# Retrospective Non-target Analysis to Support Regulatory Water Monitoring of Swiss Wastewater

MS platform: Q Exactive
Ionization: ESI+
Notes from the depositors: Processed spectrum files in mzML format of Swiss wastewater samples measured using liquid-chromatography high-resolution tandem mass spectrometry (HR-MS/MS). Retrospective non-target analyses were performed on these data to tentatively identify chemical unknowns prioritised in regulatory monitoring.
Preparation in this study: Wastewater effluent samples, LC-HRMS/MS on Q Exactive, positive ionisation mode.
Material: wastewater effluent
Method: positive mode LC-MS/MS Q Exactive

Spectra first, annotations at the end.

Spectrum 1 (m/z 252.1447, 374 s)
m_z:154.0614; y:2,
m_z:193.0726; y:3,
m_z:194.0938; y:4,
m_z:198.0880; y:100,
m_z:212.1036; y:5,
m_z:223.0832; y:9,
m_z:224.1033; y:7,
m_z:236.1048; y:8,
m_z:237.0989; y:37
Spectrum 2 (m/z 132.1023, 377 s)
m_z:62.0606; y:9; annotation:C2H8NO+ (loss of C4H6O),
m_z:69.0701; y:5; annotation:C5H9+ (loss of CH5NO2),
m_z:70.0654; y:7; annotation:C4H8N+ (loss of C2H6O2),
m_z:72.0447; y:17; annotation:C3H6NO+ (loss of C3H8O),
m_z:72.0813; y:3,
m_z:86.0088; y:3,
m_z:86.0602; y:5; annotation:C4H8NO+ (loss of C2H6O),
m_z:86.0967; y:58; annotation:C5H12N+ (loss of CH2O2),
m_z:87.9595; y:5,
m_z:88.0763; y:9; annotation:C4H10NO+ (loss of C2H4O),
m_z:90.0553; y:12; annotation:C3H8NO2+ (loss of C3H6),
m_z:100.0761; y:100; annotation:C5H10NO+ (loss of CH4O),
m_z:104.0196; y:8,
m_z:114.0554; y:6,
m_z:114.0915; y:13; annotation:C6H12NO+ (loss of H2O),
m_z:115.0758; y:6; annotation:C6H11O2+ (loss of NH3),
m_z:115.0954; y:5,
m_z:132.1024; y:57; annotation:C6H14NO2+ (precursor)
Spectrum 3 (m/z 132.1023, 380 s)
m_z:62.0605; y:8; annotation:C2H8NO+ (loss of C4H6O),
m_z:69.0703; y:5; annotation:C5H9+ (loss of CH5NO2),
m_z:70.0655; y:7; annotation:C4H8N+ (loss of C2H6O2),
m_z:71.0493; y:2,
m_z:72.0446; y:10; annotation:C3H6NO+ (loss of C3H8O),
m_z:86.0603; y:6; annotation:C4H8NO+ (loss of C2H6O),
m_z:86.0967; y:49; annotation:C5H12N+ (loss of CH2O2),
m_z:87.9595; y:7,
m_z:88.0759; y:8; annotation:C4H10NO+ (loss of C2H4O),
m_z:90.0552; y:12; annotation:C3H8NO2+ (loss of C3H6),
m_z:99.9551; y:3,
m_z:100.0760; y:100; annotation:C5H10NO+ (loss of CH4O),
m_z:104.0197; y:6,
m_z:114.0554; y:8,
m_z:114.0917; y:15; annotation:C6H12NO+ (loss of H2O),
m_z:115.0759; y:5; annotation:C6H11O2+ (loss of NH3),
m_z:115.0951; y:3,
m_z:132.1023; y:47; annotation:C6H14NO2+ (precursor)
Spectrum 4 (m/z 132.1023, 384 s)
m_z:62.0605; y:9; annotation:C2H8NO+ (loss of C4H6O),
m_z:69.0700; y:3,
m_z:70.0654; y:10; annotation:C4H8N+ (loss of C2H6O2),
m_z:72.0446; y:7; annotation:C3H6NO+ (loss of C3H8O),
m_z:86.0087; y:4,
m_z:86.0601; y:4; annotation:C4H8NO+ (loss of C2H6O),
m_z:86.0967; y:48; annotation:C5H12N+ (loss of CH2O2),
m_z:87.9592; y:7,
m_z:88.0759; y:7; annotation:C4H10NO+ (loss of C2H4O),
m_z:90.0552; y:11; annotation:C3H8NO2+ (loss of C3H6),
m_z:100.0760; y:100; annotation:C5H10NO+ (loss of CH4O),
m_z:101.0599; y:3,
m_z:104.0194; y:6,
m_z:114.0552; y:7,
m_z:114.0916; y:18; annotation:C6H12NO+ (loss of H2O),
m_z:115.0757; y:5; annotation:C6H11O2+ (loss of NH3),
m_z:115.0951; y:4,
m_z:132.1023; y:52; annotation:C6H14NO2+ (precursor)
Spectrum 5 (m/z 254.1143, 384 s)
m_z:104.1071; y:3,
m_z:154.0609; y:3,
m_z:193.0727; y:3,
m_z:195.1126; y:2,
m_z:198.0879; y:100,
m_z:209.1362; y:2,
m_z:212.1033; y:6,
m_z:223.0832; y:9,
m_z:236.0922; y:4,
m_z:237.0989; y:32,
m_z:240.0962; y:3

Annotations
1 (252.1447): Not annotated.
2 (132.1023): Ion C6H14NO2+, likely [M+H]+ of C6H13NO2; structure open.
Possible structures for C6H13NO2 [M+H]+ (probability): 0.13 Leucine, CC(C)CC(N)C(=O)O | 0.05 NAE 4:0, CCCC(=O)NCCO | 0.03 N-(2-hydroxyethyl)-2-methylpropanamide, CC(C)C(=O)NCCO | 0.79 other
3 (132.1023): Ion C6H14NO2+, likely [M+H]+ of C6H13NO2; structure open.
Possible structures for C6H13NO2 [M+H]+ (probability): 0.13 Leucine, CC(C)CC(N)C(=O)O | 0.05 NAE 4:0, CCCC(=O)NCCO | 0.03 N-(2-hydroxyethyl)-2-methylpropanamide, CC(C)C(=O)NCCO | 0.79 other
4 (132.1023): Ion C6H14NO2+, likely [M+H]+ of C6H13NO2; structure open.
Possible structures for C6H13NO2 [M+H]+ (probability): 0.13 Leucine, CC(C)CC(N)C(=O)O | 0.05 NAE 4:0, CCCC(=O)NCCO | 0.03 N-(2-hydroxyethyl)-2-methylpropanamide, CC(C)C(=O)NCCO | 0.79 other
5 (254.1143): Not annotated.
